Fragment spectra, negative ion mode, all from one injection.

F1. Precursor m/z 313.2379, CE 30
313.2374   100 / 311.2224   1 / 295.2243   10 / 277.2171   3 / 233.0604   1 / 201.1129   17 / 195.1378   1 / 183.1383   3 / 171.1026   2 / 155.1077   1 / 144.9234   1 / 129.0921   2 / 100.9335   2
The ion is C18H33O4-. (p = 1.00). Observed at 313 s.
Assigned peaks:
- 129.0921 C7H13O2- (C11H20O2 lost)
- 171.1026 C9H15O3- (C9H18O lost)
- 183.1383 C11H19O2- (C7H14O2 lost)
- 201.1129 C10H17O4- (C8H16 lost)
- 277.2171 C18H29O2- (2 H2O lost)
- 313.2374 C18H33O4- precursor

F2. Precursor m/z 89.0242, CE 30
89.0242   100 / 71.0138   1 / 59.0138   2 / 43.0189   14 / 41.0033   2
The ion is C3H5O3-. (p = 1.00). Observed at 314 s.
Assigned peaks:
- 41.0033 C2HO- (CH4O2 lost)
- 43.0189 C2H3O- (CH2O2 lost)
- 59.0138 C2H3O2- (CH2O lost)
- 71.0138 C3H3O2- (H2O lost)
- 89.0242 C3H5O3- precursor

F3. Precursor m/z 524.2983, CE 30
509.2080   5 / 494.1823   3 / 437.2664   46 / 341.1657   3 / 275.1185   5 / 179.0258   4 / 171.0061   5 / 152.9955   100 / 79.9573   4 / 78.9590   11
[M-H]- of LPS 18:0, C24H48NO9P; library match, given at the level the spectrum supports. Observed at 314 s.
Assigned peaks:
- 78.9590 O3P-
- 152.9955 C3H6O5P-
- 171.0061 C3H8O6P-
- 437.2664 C21H42O7P- (C3H5NO2 lost)

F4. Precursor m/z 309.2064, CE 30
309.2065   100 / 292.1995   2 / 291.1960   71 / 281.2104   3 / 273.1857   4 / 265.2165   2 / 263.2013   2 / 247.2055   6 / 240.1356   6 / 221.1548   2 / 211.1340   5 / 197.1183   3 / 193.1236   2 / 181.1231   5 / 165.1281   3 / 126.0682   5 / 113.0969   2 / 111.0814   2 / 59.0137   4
The ion is C18H29O4-. (p = 1.00). Observed at 315 s.
Assigned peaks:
- 59.0137 C2H3O2-
- 165.1281 C11H17O- (C7H12O3 lost)
- 181.1231 C11H17O2- (C7H12O2 lost)
- 197.1183 C11H17O3- (C7H12O lost)
- 211.1340 C12H19O3- (C6H10O lost)
- 247.2055 C17H27O- (CH2O3 lost)
- 273.1857 C18H25O2- (2 H2O lost)
- 291.1960 C18H27O3- (H2O lost)
- 309.2065 C18H29O4- precursor

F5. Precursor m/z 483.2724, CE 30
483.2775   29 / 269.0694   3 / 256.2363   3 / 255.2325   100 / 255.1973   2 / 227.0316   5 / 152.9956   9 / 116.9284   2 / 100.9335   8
Fragments are those of a lysophosphatidylglycerol. Mass fits LPG 16:0, C22H45O9P, as [M-H]-. Observed at 315 s.
Assigned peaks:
- 152.9956 C3H6O5P-
- 227.0316 C6H12O7P-
- 255.2325 C16H31O2-
- 483.2775 C22H44O9P- precursor

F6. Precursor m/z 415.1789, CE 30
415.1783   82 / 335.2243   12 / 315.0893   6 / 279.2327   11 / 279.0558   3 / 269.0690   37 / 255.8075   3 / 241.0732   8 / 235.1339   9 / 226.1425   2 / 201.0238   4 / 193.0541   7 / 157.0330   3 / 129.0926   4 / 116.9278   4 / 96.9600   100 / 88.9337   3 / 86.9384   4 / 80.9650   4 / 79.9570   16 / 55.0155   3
C20H31O7S-; most likely C20H32O7S as [M-H]-. No structure assigned. (p = 0.94). Observed at 315 s.
Assigned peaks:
- 96.9600 HO4S-
- 193.0541 C7H13O4S-
- 235.1339 C14H19O3- (C6H12O4S lost)
- 269.0690 C9H17O7S- (C11H14 lost)
- 279.2327 C18H31O2- (C2O5S lost)
- 315.0893 C14H19O6S- (C6H12O lost)
- 415.1783 C20H31O7S- precursor

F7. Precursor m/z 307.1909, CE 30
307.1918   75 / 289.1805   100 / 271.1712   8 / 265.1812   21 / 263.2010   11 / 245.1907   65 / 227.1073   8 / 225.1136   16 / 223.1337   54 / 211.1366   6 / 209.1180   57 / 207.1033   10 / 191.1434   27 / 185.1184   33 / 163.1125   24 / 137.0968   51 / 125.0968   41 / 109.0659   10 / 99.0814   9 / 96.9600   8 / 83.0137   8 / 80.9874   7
The ion is C18H27O4-. (p = 1.00). Observed at 316 s.
Assigned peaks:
- 83.0137 C4H3O2-
- 99.0814 C6H11O-
- 109.0659 C7H9O- (C11H18O3 lost)
- 125.0968 C8H13O- (C10H14O3 lost)
- 137.0968 C9H13O- (C9H14O3 lost)
- 163.1125 C11H15O- (C7H12O3 lost)
- 185.1184 C10H17O3- (C8H10O lost)
- 191.1434 C13H19O- (C5H8O3 lost)
- 209.1180 C12H17O3- (C6H10O lost)
- 223.1337 C13H19O3- (C5H8O lost)
- 225.1136 C12H17O4- (C6H10 lost)
- 227.1073 C15H15O2- (C3H12O2 lost)
- 245.1907 C17H25O- (CH2O3 lost)
- 263.2010 C17H27O2- (CO2 lost)
- 265.1812 C16H25O3- (C2H2O lost)
- 289.1805 C18H25O3- (H2O lost)
- 307.1918 C18H27O4- precursor

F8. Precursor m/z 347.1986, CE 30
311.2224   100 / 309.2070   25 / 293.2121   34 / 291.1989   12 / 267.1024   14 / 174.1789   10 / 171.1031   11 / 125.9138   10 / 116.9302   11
C18H32ClO4-; most likely C18H32O4 as [M+Cl]-. No structure assigned. Another ion of the same compound would help confirm this. (p = 0.92). Observed at 316 s.
Assigned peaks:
- 171.1031 C9H15O3- (C9H17ClO lost)
- 293.2121 C18H29O3- (H3ClO lost)
- 311.2224 C18H31O4- (HCl lost)

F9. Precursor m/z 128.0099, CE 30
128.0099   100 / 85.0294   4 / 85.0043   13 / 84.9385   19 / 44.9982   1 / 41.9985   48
The ion is C3H2N3O3-. (p = 1.00). Observed at 317 s.
Assigned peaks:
- 41.9985 CNO- (C2H2N2O2 lost)
- 85.0043 C2HN2O2- (HNCO lost)
- 128.0099 C3H2N3O3- precursor

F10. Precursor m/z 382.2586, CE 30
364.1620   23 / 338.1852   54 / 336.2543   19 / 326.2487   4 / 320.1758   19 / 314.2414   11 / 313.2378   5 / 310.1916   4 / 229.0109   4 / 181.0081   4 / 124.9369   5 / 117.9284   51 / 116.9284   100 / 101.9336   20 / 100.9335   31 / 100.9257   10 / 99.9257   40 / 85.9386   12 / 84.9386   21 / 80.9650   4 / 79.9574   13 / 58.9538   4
No annotation. Observed at 318 s.

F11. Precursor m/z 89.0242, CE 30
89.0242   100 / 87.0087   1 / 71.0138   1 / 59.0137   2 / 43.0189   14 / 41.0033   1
The ion is C3H5O3-. (p = 1.00). Observed at 318 s.
Assigned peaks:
- 41.0033 C2HO- (CH4O2 lost)
- 43.0189 C2H3O- (CH2O2 lost)
- 59.0137 C2H3O2- (CH2O lost)
- 71.0138 C3H3O2- (H2O lost)
- 89.0242 C3H5O3- precursor

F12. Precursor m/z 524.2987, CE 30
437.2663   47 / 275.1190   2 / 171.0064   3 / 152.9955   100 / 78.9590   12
[M-H]- of LPS 18:0, C24H48NO9P; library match, given at the level the spectrum supports. Observed at 318 s.
Assigned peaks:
- 78.9590 O3P-
- 152.9955 C3H6O5P-
- 171.0064 C3H8O6P-
- 437.2663 C21H42O7P- (C3H5NO2 lost)

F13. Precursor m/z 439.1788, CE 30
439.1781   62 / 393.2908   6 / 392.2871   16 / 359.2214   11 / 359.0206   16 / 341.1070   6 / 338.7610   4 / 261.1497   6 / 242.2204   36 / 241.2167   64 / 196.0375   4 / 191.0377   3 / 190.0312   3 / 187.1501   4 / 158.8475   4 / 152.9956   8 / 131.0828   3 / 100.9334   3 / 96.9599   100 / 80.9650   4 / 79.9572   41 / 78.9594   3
C22H31O7S-; most likely C22H32O7S as [M-H]-. No structure assigned. (p = 0.96). Observed at 319 s.
Assigned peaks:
- 80.9650 HO3S-
- 96.9599 HO4S-
- 261.1497 C16H21O3- (C6H10O4S lost)
- 359.2214 C22H31O4- (SO3 lost)
- 439.1781 C22H31O7S- precursor

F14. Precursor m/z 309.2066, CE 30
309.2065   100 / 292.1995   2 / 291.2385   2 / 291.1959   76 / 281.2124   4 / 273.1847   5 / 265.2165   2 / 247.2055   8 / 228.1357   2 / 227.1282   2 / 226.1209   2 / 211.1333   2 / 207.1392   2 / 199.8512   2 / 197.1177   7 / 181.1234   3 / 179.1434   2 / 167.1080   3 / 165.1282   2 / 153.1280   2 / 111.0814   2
The ion is C18H29O4-. (p = 1.00). Observed at 319 s.
Assigned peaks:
- 197.1177 C11H17O3- (C7H12O lost)
- 247.2055 C17H27O- (CH2O3 lost)
- 273.1847 C18H25O2- (2 H2O lost)
- 281.2124 C17H29O3- (CO lost)
- 291.1959 C18H27O3- (H2O lost)
- 309.2065 C18H29O4- precursor

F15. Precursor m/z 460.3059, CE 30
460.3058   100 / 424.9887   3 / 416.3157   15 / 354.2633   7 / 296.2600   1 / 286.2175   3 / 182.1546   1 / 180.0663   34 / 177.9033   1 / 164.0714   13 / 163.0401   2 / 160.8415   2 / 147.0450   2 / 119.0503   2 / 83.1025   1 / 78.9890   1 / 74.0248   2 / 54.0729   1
C27H42NO5-; most likely C27H43NO5 as [M-H]-. No structure assigned. (p = 0.98). Observed at 320 s.
Assigned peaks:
- 74.0248 C2H4NO2-
- 119.0503 C8H7O-
- 147.0450 C9H7O2-
- 163.0401 C9H7O3-
- 164.0714 C9H10NO2-
- 180.0663 C9H10NO3-
- 286.2175 C19H28NO- (C8H14O4 lost)
- 354.2633 C20H36NO4- (C7H6O lost)
- 416.3157 C26H42NO3- (CO2 lost)
- 460.3058 C27H42NO5- precursor

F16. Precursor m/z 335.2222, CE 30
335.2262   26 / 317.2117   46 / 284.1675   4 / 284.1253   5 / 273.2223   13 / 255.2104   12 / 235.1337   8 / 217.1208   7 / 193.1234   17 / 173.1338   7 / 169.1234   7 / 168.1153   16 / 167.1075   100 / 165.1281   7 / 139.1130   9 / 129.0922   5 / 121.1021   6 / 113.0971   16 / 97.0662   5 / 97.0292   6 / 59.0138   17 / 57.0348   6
The ion is C20H31O4-. (p = 1.00). Observed at 320 s.
Assigned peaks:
- 57.0348 C3H5O-
- 59.0138 C2H3O2-
- 97.0292 C5H5O2-
- 97.0662 C6H9O-
- 113.0971 C7H13O-
- 121.1021 C9H13-
- 129.0922 C7H13O2-
- 139.1130 C9H15O- (C11H16O3 lost)
- 165.1281 C11H17O- (C9H14O3 lost)
- 167.1075 C10H15O2- (C10H16O2 lost)
- 169.1234 C10H17O2- (C10H14O2 lost)
- 173.1338 C13H17- (C7H14O4 lost)
- 193.1234 C12H17O2- (C8H14O2 lost)
- 235.1337 C14H19O3- (C6H12O lost)
- 255.2104 C19H27- (CH4O4 lost)
- 273.2223 C19H29O- (CH2O3 lost)
- 317.2117 C20H29O3- (H2O lost)

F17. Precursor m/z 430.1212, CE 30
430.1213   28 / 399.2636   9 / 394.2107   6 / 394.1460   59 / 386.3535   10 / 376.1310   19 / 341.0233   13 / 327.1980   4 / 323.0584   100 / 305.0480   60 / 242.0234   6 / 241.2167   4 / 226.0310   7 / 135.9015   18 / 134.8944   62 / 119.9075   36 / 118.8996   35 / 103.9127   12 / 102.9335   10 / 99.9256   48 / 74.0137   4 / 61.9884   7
No confident match or formula. Observed at 321 s.

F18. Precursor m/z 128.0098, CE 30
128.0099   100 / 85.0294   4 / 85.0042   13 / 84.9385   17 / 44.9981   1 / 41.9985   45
The ion is C3H2N3O3-. (p = 1.00). Observed at 321 s.
Assigned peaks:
- 41.9985 CNO- (C2H2N2O2 lost)
- 85.0042 C2HN2O2- (HNCO lost)
- 128.0099 C3H2N3O3- precursor

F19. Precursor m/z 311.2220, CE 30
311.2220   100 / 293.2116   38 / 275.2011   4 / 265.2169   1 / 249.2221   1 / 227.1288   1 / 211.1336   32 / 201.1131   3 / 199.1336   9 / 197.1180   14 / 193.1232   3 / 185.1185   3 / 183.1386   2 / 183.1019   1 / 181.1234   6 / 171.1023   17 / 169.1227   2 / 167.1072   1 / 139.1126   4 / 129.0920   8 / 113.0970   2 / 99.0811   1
The ion is C18H31O4-. (p = 1.00). Observed at 322 s.
Assigned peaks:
- 113.0970 C7H13O- (C11H18O3 lost)
- 129.0920 C7H13O2- (C11H18O2 lost)
- 139.1126 C9H15O- (C9H16O3 lost)
- 169.1227 C10H17O2- (C8H14O2 lost)
- 171.1023 C9H15O3- (C9H16O lost)
- 181.1234 C11H17O2- (C7H14O2 lost)
- 183.1386 C11H19O2- (C7H12O2 lost)
- 185.1185 C10H17O3- (C8H14O lost)
- 193.1232 C12H17O2- (C6H14O2 lost)
- 197.1180 C11H17O3- (C7H14O lost)
- 199.1336 C11H19O3- (C7H12O lost)
- 201.1131 C10H17O4- (C8H14 lost)
- 211.1336 C12H19O3- (C6H12O lost)
- 275.2011 C18H27O2- (2 H2O lost)
- 293.2116 C18H29O3- (H2O lost)
- 311.2220 C18H31O4- precursor

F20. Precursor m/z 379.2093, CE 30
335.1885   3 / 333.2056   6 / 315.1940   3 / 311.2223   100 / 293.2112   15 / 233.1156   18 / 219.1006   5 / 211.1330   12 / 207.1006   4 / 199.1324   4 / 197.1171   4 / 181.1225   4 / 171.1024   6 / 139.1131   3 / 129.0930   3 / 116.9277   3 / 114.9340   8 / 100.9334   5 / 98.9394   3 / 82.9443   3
The ion is C19H32NaO6-. Another ion of the same compound would help confirm this. (p = 0.94). Observed at 322 s.
Assigned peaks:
- 171.1024 C9H15O3-
- 197.1171 C11H17O3- (C8H15NaO3 lost)
- 207.1006 C10H16NaO3- (C9H16O3 lost)
- 211.1330 C12H19O3- (C7H13NaO3 lost)
- 219.1006 C11H16NaO3- (C8H16O3 lost)
- 233.1156 C12H18NaO3- (C7H14O3 lost)
- 293.2112 C18H29O3- (CH3NaO3 lost)
- 311.2223 C18H31O4- (CHNaO2 lost)

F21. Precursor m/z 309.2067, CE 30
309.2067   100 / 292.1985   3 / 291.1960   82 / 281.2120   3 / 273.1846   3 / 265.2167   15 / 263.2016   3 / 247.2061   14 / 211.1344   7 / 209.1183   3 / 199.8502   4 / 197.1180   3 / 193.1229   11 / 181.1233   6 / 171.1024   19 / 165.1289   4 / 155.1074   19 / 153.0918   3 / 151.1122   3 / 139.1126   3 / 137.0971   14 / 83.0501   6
The ion is C18H29O4-. Class: Fatty Acyls. (p = 1.00). Observed at 324 s.
Assigned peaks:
- 83.0501 C5H7O-
- 137.0971 C9H13O- (C9H16O3 lost)
- 155.1074 C9H15O2- (C9H14O2 lost)
- 165.1289 C11H17O- (C7H12O3 lost)
- 171.1024 C9H15O3- (C9H14O lost)
- 181.1233 C11H17O2- (C7H12O2 lost)
- 193.1229 C12H17O2- (C6H12O2 lost)
- 197.1180 C11H17O3- (C7H12O lost)
- 211.1344 C12H19O3- (C6H10O lost)
- 247.2061 C17H27O- (CH2O3 lost)
- 263.2016 C17H27O2- (CH2O2 lost)
- 265.2167 C17H29O2- (CO2 lost)
- 291.1960 C18H27O3- (H2O lost)
- 309.2067 C18H29O4- precursor

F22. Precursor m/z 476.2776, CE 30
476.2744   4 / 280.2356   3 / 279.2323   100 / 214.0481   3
Level 3: LPE 18:2 | C23H44NO7P | [M-H]-. Observed at 324 s.
Assigned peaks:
- 279.2323 C18H31O2- (C5H12NO5P lost)
- 476.2744 C23H43NO7P- precursor

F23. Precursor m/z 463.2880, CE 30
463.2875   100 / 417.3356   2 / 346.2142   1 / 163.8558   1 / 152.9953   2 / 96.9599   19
The ion is C27H43O4S-. Another ion of the same compound would help confirm this. (p = 0.95). Observed at 324 s.
Assigned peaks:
- 96.9599 HO4S-
- 463.2875 C27H43O4S- precursor

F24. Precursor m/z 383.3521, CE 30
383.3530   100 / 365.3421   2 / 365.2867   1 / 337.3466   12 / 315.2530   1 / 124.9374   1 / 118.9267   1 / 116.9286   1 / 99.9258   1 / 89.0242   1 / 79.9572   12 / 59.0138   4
The ion is C24H47O3-. Class: Fatty Acyls. (p = 0.98). Observed at 324 s.
Assigned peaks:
- 59.0138 C2H3O2-
- 89.0242 C3H5O3-
- 337.3466 C23H45O- (CH2O2 lost)
- 365.3421 C24H45O2- (H2O lost)
- 383.3530 C24H47O3- precursor

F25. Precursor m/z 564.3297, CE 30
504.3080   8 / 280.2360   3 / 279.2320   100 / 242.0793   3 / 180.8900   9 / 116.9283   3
lysophosphatidylcholine; LPC 18:2; C26H50NO7P; [M+HCOO]-. Observed at 325 s.
Assigned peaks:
- 279.2320 C18H31O2-
- 504.3080 C25H47NO7P- (C2H4O2 lost)

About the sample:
Source: Mus musculus
Instrument: Thermo Orbitrap Exploris 120
Study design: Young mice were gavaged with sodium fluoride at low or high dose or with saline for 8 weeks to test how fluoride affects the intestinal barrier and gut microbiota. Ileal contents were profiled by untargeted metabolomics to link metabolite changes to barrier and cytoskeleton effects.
Extract: 80% methanol-water
Treatment: sodium fluoride (gavage)
Material: ileal contents
Time: 8 weeks
Dose: 24 mg/kg
Strain: C57BL/6J
Dataset: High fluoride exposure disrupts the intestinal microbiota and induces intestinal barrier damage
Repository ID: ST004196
